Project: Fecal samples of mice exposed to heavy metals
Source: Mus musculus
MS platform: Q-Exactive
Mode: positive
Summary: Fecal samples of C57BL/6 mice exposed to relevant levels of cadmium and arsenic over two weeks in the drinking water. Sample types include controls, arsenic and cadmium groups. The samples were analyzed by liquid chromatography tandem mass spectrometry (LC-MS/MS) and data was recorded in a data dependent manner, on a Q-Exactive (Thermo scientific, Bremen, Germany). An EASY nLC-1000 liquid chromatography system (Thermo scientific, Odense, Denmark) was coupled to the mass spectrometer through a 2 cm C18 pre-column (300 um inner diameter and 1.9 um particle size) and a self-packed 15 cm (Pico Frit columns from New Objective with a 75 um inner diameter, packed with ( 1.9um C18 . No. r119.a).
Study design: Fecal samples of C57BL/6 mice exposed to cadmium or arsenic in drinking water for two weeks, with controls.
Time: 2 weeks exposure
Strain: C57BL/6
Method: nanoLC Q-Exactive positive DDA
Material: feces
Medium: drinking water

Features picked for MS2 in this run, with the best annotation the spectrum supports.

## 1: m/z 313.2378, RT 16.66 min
  [139.112]=100 = C9H15O+
  [109.102]=82 = C8H13+
  [277.217]=77 = C18H29O2+ (loss of 2 H2O)
  [295.228]=71 = C18H31O3+ (loss of H2O)
  [95.086]=70 = C7H11+
  [81.071]=68 = C6H9+
  [69.071]=58 = C5H9+
  [107.086]=51 = C8H11+
  [67.055]=49 = C5H7+
  [121.102]=49 = C9H13+
Call: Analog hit: FA 18:2;O | [M+H]+ | delta +15.9949 | +O. That gives C18H32O4 ([M+H]+). Probably an extra oxygen (hydroxylated or oxidized form); the site is not known. The scaffold is a hypothesis.

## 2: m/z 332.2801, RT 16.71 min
  [95.086]=100 = C7H11+
  [81.071]=87 = C6H9+
  [299.063]=78
  [223.064]=67
  [109.102]=64 = C8H13+
  [95.050]=56 = C6H7O+
  [67.055]=55 = C5H7+
  [57.071]=51 = C4H9+
  [121.101]=36 = C9H13+
  [83.050]=36 = C5H7O+
Call: C18H38NO4+; most likely C18H34O4 as [M+NH4]+. No structure assigned.

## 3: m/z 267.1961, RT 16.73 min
  [95.086]=100 = C7H11+
  [203.143]=68
  [81.071]=67 = C6H9+
  [109.102]=56 = C8H13+
  [161.133]=48 = C12H17+
  [83.086]=47 = C6H11+
  [175.149]=47
  [97.102]=40 = C7H13+
  [185.133]=32
  [69.071]=32 = C5H9+
Call: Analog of FA 18:2;O; mass difference -30.0470, -C2H6. Likely C16H26O3, observed as [M+H]+. Treat the relationship as a lead only.

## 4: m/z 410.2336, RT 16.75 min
  [364.227]=100 = C24H30NO2+ (loss of CH2O2)
  [392.223]=23 = C25H30NO3+ (loss of H2O)
  [229.159]=18 = C16H21O+
  [98.985]=5
Call: C25H32NO4+; most likely C25H31NO4 as [M+H]+. No structure assigned.

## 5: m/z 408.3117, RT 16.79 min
  [355.264]=100 = C24H35O2+ (loss of 2 H2O + NH3)
  [202.084]=19
  [373.274]=18 = C24H37O3+ (loss of H2O + NH3)
  [98.985]=7
  [213.164]=7
  [356.267]=6
  [327.167]=6
  [193.123]=6 = C12H17O2+
Call: The ion is C24H42NO4+.
Chance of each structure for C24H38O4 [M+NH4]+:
Apocholic acid, CC(CCC(=O)O)C1CCC2=C3CCC4CC(O)CCC4(C)C3CC(O)C21C: 0.30
3a,7k-chenodeoxy-cholic-acid, CC(CCC(=O)O)C1CCC2C3C(=O)CC4CC(O)CCC4(C)C3CCC12C: 0.23
3beta,6beta-Dihydroxychol-4-en-24-oic Acid, CC(CCC(=O)O)C1CCC2C3CC(O)C4=CC(O)CCC4(C)C3CCC12C: 0.05
something else: 0.42

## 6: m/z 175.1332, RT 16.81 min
  [97.102]=100 = C7H13+ (loss of C2H6O3)
  [111.117]=34 = C8H15+ (loss of CH2O2 + H2O)
  [69.071]=30 = C5H9+
  [139.112]=27 = C9H15O+ (loss of 2 H2O)
  [97.065]=10 = C6H9O+ (loss of C3H10O2)
  [121.102]=9 = C9H13+ (loss of 3 H2O)
  [55.055]=8 = C4H7+
  [157.123]=8 = C9H17O2+ (loss of H2O)
Call: C9H19O3+; most likely C9H18O3 as [M+H]+. No structure assigned.
Chance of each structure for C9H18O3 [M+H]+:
Nonanoic acid, 3-hydroxy-, (S)-, CCCCCCC(O)CC(=O)O: 0.06
3-hydroxy-4-methyloctanoic acid, CCCCC(C)C(O)CC(=O)O: 0.05
something else: 0.89

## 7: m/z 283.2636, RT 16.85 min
  [89.060]=100
  [95.086]=81 = C7H11+
  [81.071]=54 = C6H9+
  [69.071]=50 = C5H9+
  [57.071]=44 = C4H9+
  [83.086]=44 = C6H11+
  [109.102]=43 = C8H13+
  [283.264]=40 = C18H35O2+ precursor
  [71.086]=37 = C5H11+
  [135.117]=33 = C10H15+
Call: C18H35O2+; most likely C18H34O2 as [M+H]+. No structure assigned.

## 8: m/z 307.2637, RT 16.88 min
  [111.081]=100 = C7H11O+
  [85.066]=54 = C5H9O+
  [95.086]=17 = C7H11+
  [123.117]=16 = C9H15+
  [81.071]=15 = C6H9+
  [69.071]=13 = C5H9+
  [289.180]=12
  [109.101]=11 = C8H13+
  [107.086]=11 = C8H11+
  [93.070]=11 = C7H9+
Call: The ion is C20H35O2+.

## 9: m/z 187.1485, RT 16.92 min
  [187.149]=100 = C14H19+ precursor
  [159.117]=65 = C12H15+ (loss of C2H4)
  [131.086]=37 = C10H11+ (loss of C4H8)
  [145.102]=36 = C11H13+ (loss of C3H6)
  [109.102]=22 = C8H13+ (loss of C6H6)
  [81.071]=19 = C6H9+
  [119.975]=18
  [105.071]=17 = C8H9+ (loss of C6H10)
  [91.055]=15 = C7H7+ (loss of C7H12)
  [67.055]=15 = C5H7+
Call: The ion is C14H19+.

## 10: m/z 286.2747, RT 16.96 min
  [251.237]=100 = C17H31O+ (loss of H2O + NH3)
  [81.071]=36 = C6H9+
  [95.086]=32 = C7H11+
  [109.102]=16 = C8H13+
  [69.071]=14 = C5H9+
  [123.117]=14 = C9H15+
  [137.133]=13 = C10H17+
  [83.086]=13 = C6H11+
  [111.117]=12 = C8H15+
  [121.102]=11 = C9H13+
Call: C17H36NO2+; most likely C17H32O2 as [M+NH4]+. No structure assigned.
Chance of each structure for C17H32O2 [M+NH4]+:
pentadec-14-enyl acetate, C=CCCCCCCCCCCCCCOC(C)=O: 0.06
16-oxoheptadecanal, CC(=O)CCCCCCCCCCCCCCC=O: 0.04
something else: 0.90

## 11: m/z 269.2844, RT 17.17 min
  [95.086]=100 = C7H11+
  [69.071]=90 = C5H9+
  [83.086]=86 = C6H11+
  [97.102]=84 = C7H13+
  [98.985]=75
  [121.102]=55
  [109.101]=50 = C8H13+
  [57.071]=49 = C4H9+
  [71.086]=47 = C5H11+
  [135.117]=47
Call: C18H37O+; most likely C18H36O as [M+H]+. No structure assigned.

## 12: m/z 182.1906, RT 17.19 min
  [71.086]=100 = C5H11+
  [85.102]=88 = C6H13+ (loss of C6H11N)
  [57.071]=69 = C4H9+
  [123.081]=33
  [95.086]=23 = C7H11+ (loss of C5H13N)
  [136.076]=20
  [105.034]=18
  [140.952]=10
  [113.964]=10
  [109.101]=9 = C8H13+ (loss of C4H11N)
Call: The ion is C12H24N+.

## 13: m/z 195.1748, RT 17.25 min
  [139.112]=100 = C9H15O+ (loss of C4H8)
  [195.175]=72 = C13H23O+ precursor
  [177.055]=60
  [135.117]=30 = C10H15+ (loss of C3H8O)
  [145.029]=29
  [57.071]=24 = C4H9+
  [177.164]=23 = C13H21+ (loss of H2O)
  [93.070]=16 = C7H9+
  [121.102]=12 = C9H13+ (loss of C4H10O)
  [79.055]=10 = C6H7+
Call: The ion is C13H23O+.

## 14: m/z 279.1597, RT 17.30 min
  [95.086]=100 = C7H11+
  [81.071]=98 = C6H9+
  [149.024]=90 = C8H5O3+
  [67.055]=55 = C5H7+
  [109.102]=38 = C8H13+
  [123.117]=25 = C9H15+
  [137.133]=20 = C10H17+
  [173.133]=18 = C13H17+
  [57.071]=14 = C4H9+
  [121.102]=13 = C9H13+
Call: C16H23O4+; most likely C16H22O4 as [M+H]+. No structure assigned.

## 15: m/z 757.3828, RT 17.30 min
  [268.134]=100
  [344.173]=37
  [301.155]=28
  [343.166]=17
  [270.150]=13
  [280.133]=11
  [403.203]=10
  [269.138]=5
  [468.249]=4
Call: Unassigned.

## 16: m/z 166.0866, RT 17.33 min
  [120.081]=100 = C8H10N+ (loss of CH2O2)
  [166.087]=12 = C9H12NO2+ precursor
  [142.967]=7
  [121.102]=6
  [149.045]=4
  [73.066]=4 = C4H9O+ (loss of C5H3NO)
Call: C9H12NO2+; most likely C9H11NO2 as [M+H]+. No structure assigned.

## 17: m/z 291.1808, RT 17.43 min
  [117.055]=100 = C5H9O3+
  [73.066]=38 = C4H9O+
  [63.009]=22 = CH3O3+
  [55.055]=21 = C4H7+
  [121.029]=10 = C7H5O2+
  [179.056]=5 = C6H11O6+
  [133.101]=5 = C10H13+
  [273.185]=4
Call: C14H27O6+; most likely C14H26O6 as [M+H]+. No structure assigned.
Chance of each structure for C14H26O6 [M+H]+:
CC(OC(=O)OC(C)(C)C)C(C)OC(=O)OC(C)(C)C: 0.08
CC(C)COC(=O)OC(C)C(C)OC(=O)OCC(C)C: 0.04
butan-2-yl 3-butan-2-yloxycarbonyloxybutan-2-yl carbonate, CCC(C)OC(=O)OC(C)C(C)OC(=O)OC(C)CC: 0.04
something else: 0.84

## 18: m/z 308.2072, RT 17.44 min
  [117.055]=100 = C5H9O3+
  [73.066]=41 = C4H9O+
  [179.055]=20 = C6H11O6+
  [55.055]=14 = C4H7+
  [63.009]=13 = CH3O3+
  [81.071]=5 = C6H9+
Call: C14H30NO6+; most likely C14H26O6 as [M+NH4]+. No structure assigned.
Chance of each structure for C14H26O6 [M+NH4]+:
CC(OC(=O)OC(C)(C)C)C(C)OC(=O)OC(C)(C)C: 0.11
CC(C)(C)OC(=O)OCCCCOC(=O)OC(C)(C)C (in silico): 0.08
butan-2-yl 3-butan-2-yloxycarbonyloxybutan-2-yl carbonate, CCC(C)OC(=O)OC(C)C(C)OC(=O)OC(C)CC: 0.04
something else: 0.77

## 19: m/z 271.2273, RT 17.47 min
  [99.081]=100 = C6H11O+
  [71.086]=89 = C5H11+
  [81.071]=66 = C6H9+
  [95.086]=65 = C7H11+
  [83.086]=53 = C6H11+
  [69.071]=51 = C5H9+
  [97.102]=49 = C7H13+
  [109.102]=46 = C8H13+
  [121.102]=41 = C9H13+
  [123.117]=35 = C9H15+
Call: Level 3: related to FA 18:2;O, with -C2H2 (-26.0157 Da). Likely C16H30O3, observed as [M+H]+. Suggests C2H2 fewer. The scaffold is a hypothesis.

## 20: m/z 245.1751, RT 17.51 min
  [115.039]=100 = C5H7O3+
  [87.045]=32 = C4H7O2+
  [57.071]=13 = C4H9+
  [133.050]=4 = C5H9O4+
Call: C13H25O4+; most likely C13H24O4 as [M+H]+. No structure assigned.

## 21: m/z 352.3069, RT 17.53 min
  [89.060]=100
  [133.086]=33
  [85.102]=24 = C6H13+
  [71.086]=19 = C5H11+
  [195.123]=19 = C8H19O5+
  [57.071]=15 = C4H9+
  [83.086]=6 = C6H11+
  [151.097]=5 = C6H15O4+
  [177.113]=5
Call: C18H42NO5+; most likely C18H38O5 as [M+NH4]+. No structure assigned. Class: Organooxygen compounds.
Chance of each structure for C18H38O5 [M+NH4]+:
2-[2-[2-(2-decoxyethoxy)ethoxy]ethoxy]ethanol, CCCCCCCCCCOCCOCCOCCOCCO: 0.32
2-[2-[2-[2-(8-methylnonoxy)ethoxy]ethoxy]ethoxy]ethanol, CC(C)CCCCCCCOCCOCCOCCOCCO: 0.05
something else: 0.63

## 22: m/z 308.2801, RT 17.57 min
  [89.060]=100
  [151.097]=29 = C6H15O4+
  [85.102]=25 = C6H13+
  [71.086]=21 = C5H11+
  [133.086]=21
  [57.071]=17 = C4H9+
Call: C16H38NO4+; most likely C16H34O4 as [M+NH4]+. No structure assigned.
Chance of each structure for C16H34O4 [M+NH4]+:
2-[2-(2-decoxyethoxy)ethoxy]ethanol, CCCCCCCCCCOCCOCCOCCO: 0.49
2-[2-[2-(8-methylnonoxy)ethoxy]ethoxy]ethanol, CC(C)CCCCCCCOCCOCCOCCO: 0.14
2-[2-[2-(3-methylnonoxy)ethoxy]ethoxy]ethanol, CCCCCCC(C)CCOCCOCCOCCO: 0.06
2-[2-[2-(7-methylnonoxy)ethoxy]ethoxy]ethanol, CCC(C)CCCCCCOCCOCCOCCO: 0.04
something else: 0.27

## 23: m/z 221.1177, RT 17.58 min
  [221.118]=100 = C13H17O3+ precursor
  [165.055]=81 = C9H9O3+ (loss of C4H8)
  [161.097]=66 = C11H13O+ (loss of C2H4O2)
  [179.107]=57 = C11H15O2+ (loss of C2H2O)
  [57.071]=34 = C4H9+
  [193.159]=22
  [175.113]=17 = C12H15O+ (loss of CH2O2)
  [165.092]=17 = C10H13O2+ (loss of C3H4O)
  [203.108]=17 = C13H15O2+ (loss of H2O)
  [137.097]=13 = C9H13O+ (loss of C4H4O2)
Call: The ion is C13H17O3+.

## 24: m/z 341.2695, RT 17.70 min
  [111.081]=100 = C7H11O+
  [95.086]=39 = C7H11+
  [125.061]=36 = C7H9O2+
  [81.071]=35 = C6H9+
  [109.102]=35 = C8H13+
  [69.071]=33 = C5H9+
  [123.117]=31 = C9H15+
  [167.107]=30 = C10H15O2+
  [121.102]=30 = C9H13+
  [83.086]=26 = C6H11+
Call: C20H37O4+; most likely C20H36O4 as [M+H]+. No structure assigned.

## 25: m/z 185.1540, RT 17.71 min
  [69.071]=100 = C5H9+
  [83.086]=55 = C6H11+
  [117.980]=42
  [121.102]=38 = C9H13+ (loss of C2H8O2)
  [97.102]=37 = C7H13+ (loss of C4H8O2)
  [167.107]=36
  [107.086]=34 = C8H11+ (loss of C3H10O2)
  [185.154]=30 = C11H21O2+ precursor
  [114.957]=25
  [55.055]=15 = C4H7+
Call: C11H21O2+; most likely C11H20O2 as [M+H]+. No structure assigned.

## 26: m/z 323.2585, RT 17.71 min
  [111.081]=100 = C7H11O+
  [125.060]=90 = C7H9O2+
  [69.071]=73 = C5H9+
  [109.102]=68 = C8H13+
  [95.086]=68 = C7H11+
  [123.117]=63 = C9H15+
  [83.086]=58 = C6H11+
  [81.071]=58 = C6H9+
  [137.133]=44 = C10H17+
  [121.102]=38 = C9H13+
Call: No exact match. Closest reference: FA 18:1 ([M+H-H2O]+ 265.2526), shifted by +58.0055 (+C2H2O2). Ion formula C20H35O3+. The scaffold is a hypothesis.

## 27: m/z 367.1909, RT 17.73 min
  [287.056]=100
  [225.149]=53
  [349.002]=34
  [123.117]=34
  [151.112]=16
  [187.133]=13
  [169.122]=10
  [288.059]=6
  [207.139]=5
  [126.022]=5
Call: Unassigned.

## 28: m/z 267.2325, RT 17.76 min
  [95.086]=100 = C7H11+
  [109.102]=86 = C8H13+
  [81.071]=62 = C6H9+
  [267.232]=49 = C17H31O2+ precursor
  [83.086]=41 = C6H11+
  [135.117]=37 = C10H15+
  [67.055]=35 = C5H7+
  [97.102]=34 = C7H13+
  [98.985]=30
  [123.117]=29 = C9H15+
Call: The ion is C17H31O2+.

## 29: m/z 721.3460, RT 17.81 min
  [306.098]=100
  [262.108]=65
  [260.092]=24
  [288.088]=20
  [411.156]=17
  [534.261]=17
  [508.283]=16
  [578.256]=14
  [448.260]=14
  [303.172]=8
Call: No annotation.

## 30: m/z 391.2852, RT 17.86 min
  [355.263]=100 = C24H35O2+ (loss of 2 H2O)
  [149.024]=87 = C8H5O3+
  [225.062]=28
  [301.060]=25
  [159.117]=23 = C12H15+
  [337.254]=22 = C24H33O+ (loss of 3 H2O)
  [373.274]=21 = C24H37O3+ (loss of H2O)
  [273.185]=20 = C18H25O2+
  [223.064]=20
  [109.102]=17 = C8H13+
Call: The ion is C24H39O4+.

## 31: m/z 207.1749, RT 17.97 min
  [207.175]=100 = C14H23O+ precursor
  [189.164]=59 = C14H21+ (loss of H2O)
  [93.071]=26 = C7H9+
  [119.086]=25 = C9H11+ (loss of C5H12O)
  [133.101]=23 = C10H13+ (loss of C4H10O)
  [95.086]=15 = C7H11+
  [147.117]=13 = C11H15+ (loss of C3H8O)
  [109.102]=13 = C8H13+ (loss of C6H10O)
  [107.086]=13 = C8H11+
  [81.071]=12 = C6H9+
Call: The ion is C14H23O+.

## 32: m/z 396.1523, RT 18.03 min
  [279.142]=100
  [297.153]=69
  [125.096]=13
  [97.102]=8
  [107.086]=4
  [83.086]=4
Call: No annotation.

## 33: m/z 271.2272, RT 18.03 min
  [95.086]=100 = C7H11+
  [109.102]=68 = C8H13+
  [81.071]=59 = C6H9+
  [69.071]=46 = C5H9+
  [123.118]=39 = C9H15+
  [83.086]=31 = C6H11+
  [57.071]=30 = C4H9+
  [217.197]=26 = C16H25+ (loss of 3 H2O)
  [71.087]=25 = C5H11+
  [97.102]=20 = C7H13+
Call: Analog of 8-hydroxy-8-(3-octyloxiran-2-yl)octanoic acid (CCCCCCCCC1OC1C(O)CCCCCCC(=O)O); mass difference -44.0262, -C2H4O. That gives C16H30O3 ([M+H]+). The link is tentative.

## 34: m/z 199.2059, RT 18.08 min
  [69.071]=100 = C5H9+
  [111.117]=56 = C8H15+ (loss of C5H12O)
  [83.086]=54 = C6H11+
  [123.081]=30
  [97.101]=15 = C7H13+
  [55.055]=11 = C4H7+
  [81.070]=11 = C6H9+
  [107.086]=10
  [93.070]=10
  [181.087]=9
Call: C13H27O+; most likely C13H26O as [M+H]+. No structure assigned.

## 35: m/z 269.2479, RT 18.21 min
  [109.102]=100 = C8H13+
  [69.071]=96 = C5H9+
  [123.117]=76 = C9H15+
  [83.086]=65 = C6H11+
  [97.102]=49 = C7H13+
  [95.086]=48 = C7H11+
  [137.133]=45 = C10H17+
  [111.117]=33 = C8H15+
  [135.117]=31 = C10H15+
  [81.071]=27 = C6H9+
Call: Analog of FA 16:1; mass difference +14.0157, +CH2. So [M+H]+ of C17H32O2. Likely change: one more CH2 (methylated form or homolog). The scaffold is a hypothesis.

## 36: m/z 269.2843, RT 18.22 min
  [109.102]=100 = C8H13+
  [69.071]=85 = C5H9+
  [123.117]=67 = C9H15+
  [83.086]=61 = C6H11+
  [97.102]=50 = C7H13+
  [111.117]=43 = C8H15+
  [95.086]=40 = C7H11+
  [137.133]=38 = C10H17+
  [191.180]=32
  [149.133]=30
Call: C18H37O+; most likely C18H36O as [M+H]+. No structure assigned.

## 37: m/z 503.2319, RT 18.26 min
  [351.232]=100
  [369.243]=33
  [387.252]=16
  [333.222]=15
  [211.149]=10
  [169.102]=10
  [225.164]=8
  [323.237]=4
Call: Unassigned.

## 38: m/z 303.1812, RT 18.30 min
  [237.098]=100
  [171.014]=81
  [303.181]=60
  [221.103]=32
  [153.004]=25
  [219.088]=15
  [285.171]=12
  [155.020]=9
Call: Not annotated.
